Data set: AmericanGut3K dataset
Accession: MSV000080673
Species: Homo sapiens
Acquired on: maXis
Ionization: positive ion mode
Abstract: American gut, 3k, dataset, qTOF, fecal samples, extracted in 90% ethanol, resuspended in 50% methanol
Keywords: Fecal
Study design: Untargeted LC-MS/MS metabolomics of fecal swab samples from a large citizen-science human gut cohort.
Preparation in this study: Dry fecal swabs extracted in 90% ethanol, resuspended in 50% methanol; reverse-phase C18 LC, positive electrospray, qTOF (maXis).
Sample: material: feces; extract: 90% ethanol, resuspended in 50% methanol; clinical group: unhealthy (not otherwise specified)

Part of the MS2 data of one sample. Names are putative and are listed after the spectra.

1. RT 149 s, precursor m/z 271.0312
92.049=14 "C6H6N+ (piece *c1ccc(N)cc1)"
108.044=17 "C6H6NO+"
116.028=5 "C3H6N3S+"
156.010=100 "C6H6NO2S+ (piece *S(=O)(=O)c1ccc(N)cc1)"
157.014=7
271.031=51 "C9H11N4O2S2+ (precursor)"
2. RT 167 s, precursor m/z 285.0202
92.049=14 "C6H6N+"
93.053=5
108.018=2
108.043=32 "C4H4N4+•"
109.047=6
130.015=7
156.011=100 "C6H6NO2S+"
157.012=8
157.996=3
165.985=2
219.052=4
223.108=2
232.935=2
243.086=2
245.019=3
255.927=2
285.023=32 "C10H10ClN4O2S+ (precursor)"
3. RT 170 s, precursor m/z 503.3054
87.044=5 "C4H7O2+"
89.059=100 "C4H9O2+ (piece *CCOCCO)"
90.063=4
103.037=3
107.067=4
131.068=8
133.085=100 "C6H13O3+ (piece *CCOCCOCCO)"
134.089=7
135.099=2
175.095=6 "C8H15O4+"
177.111=65 "C8H17O4+ (piece *CCOCCOCCOCCO)"
178.118=5
219.125=3
221.139=16 "C10H21O5+ (piece *CCOCCOCCOCCOCCO)"
265.162=7
266.164=3
283.175=3 "C12H27O7+ (piece *OCCOCCOCCOCCOCCOCCO)"
284.181=4
294.108=2
309.191=6
371.230=3
397.237=2
415.244=4
459.279=6
460.291=4
485.304=3
487.246=2
503.307=92 "C22H47O12+ (precursor)"
4. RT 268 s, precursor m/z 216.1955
86.059=8 "C4H8NO+"
95.082=6
125.950=6
143.003=6
156.175=5
173.951=11
174.185=65 "C10H24NO+"
175.188=12
178.994=7
186.947=5
196.997=6
198.184=14 "C12H24NO+"
199.161=6
199.189=8
216.194=100 "C12H26NO2+ (precursor)"
5. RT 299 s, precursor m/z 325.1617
81.070=4 "C6H9+"
82.074=1
83.010=1 "C2H4NaO2+"
93.067=1
95.091=1
123.116=15 "C9H15+"
124.119=2
133.101=1 "C10H13+"
155.140=1
156.072=1
164.161=1
165.047=1
165.900=1
179.995=1
181.144=1
183.135=2 "C9H20NaO2+"
192.145=1
197.126=1
205.119=3 "C11H18NaO2+"
243.164=3
246.036=1
263.162=3 "C14H24NaO3+"
265.140=16 "C13H22NaO4+"
267.189=1
301.130=1
323.138=1
323.179=15
325.162=100 "C15H26NaO6+ (precursor)"

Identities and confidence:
1 (271.0312): sulfamethizole, C9H10N4O2S2, [M+H]+, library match (level 2). SMILES Cc1nnc(NS(=O)(=O)c2ccc(N)cc2)s1
2 (285.0202): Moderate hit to Sulfachloropyridazine, Nc1ccc(S(=O)(=O)Nc2ccc(Cl)nn2)cc1; C10H9ClN4O2S as [M+H]+. The formula is firmer than the structure. Could also be Sulfaclozine (Nc1ccc(S(=O)(=O)Nc2cncc(Cl)n2)cc1).
3 (503.3054): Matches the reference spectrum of undecaethylene glycol. Formula C22H46O12, ion [M+H]+, structure OCCOCCOCCOCCOCCOCCOCCOCCOCCOCCOCCO.
4 (216.1955): Likely formula C12H25NO2 ([M+H]+, ion C12H26NO2+).
Structure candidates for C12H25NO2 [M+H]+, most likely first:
- CC(=O)NCCCCCCCCCCO (in silico) (0.10)
- CCCCCCCCN(CCO)C(C)=O (in silico) (0.06)
- not listed (0.84)
5 (325.1617): Likely formula C15H26O6 ([M+Na]+, ion C15H26NaO6+).
Structure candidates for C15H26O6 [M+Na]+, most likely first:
- 2,2-bis(acetyloxymethyl)heptyl acetate, CCCCCC(COC(C)=O)(COC(C)=O)COC(C)=O (0.08)
- (3,6-diacetyloxy-2,4-dimethylheptyl) acetate, CC(=O)OCC(C)C(OC(C)=O)C(C)CC(C)OC(C)=O (0.08)
- not listed (0.84)
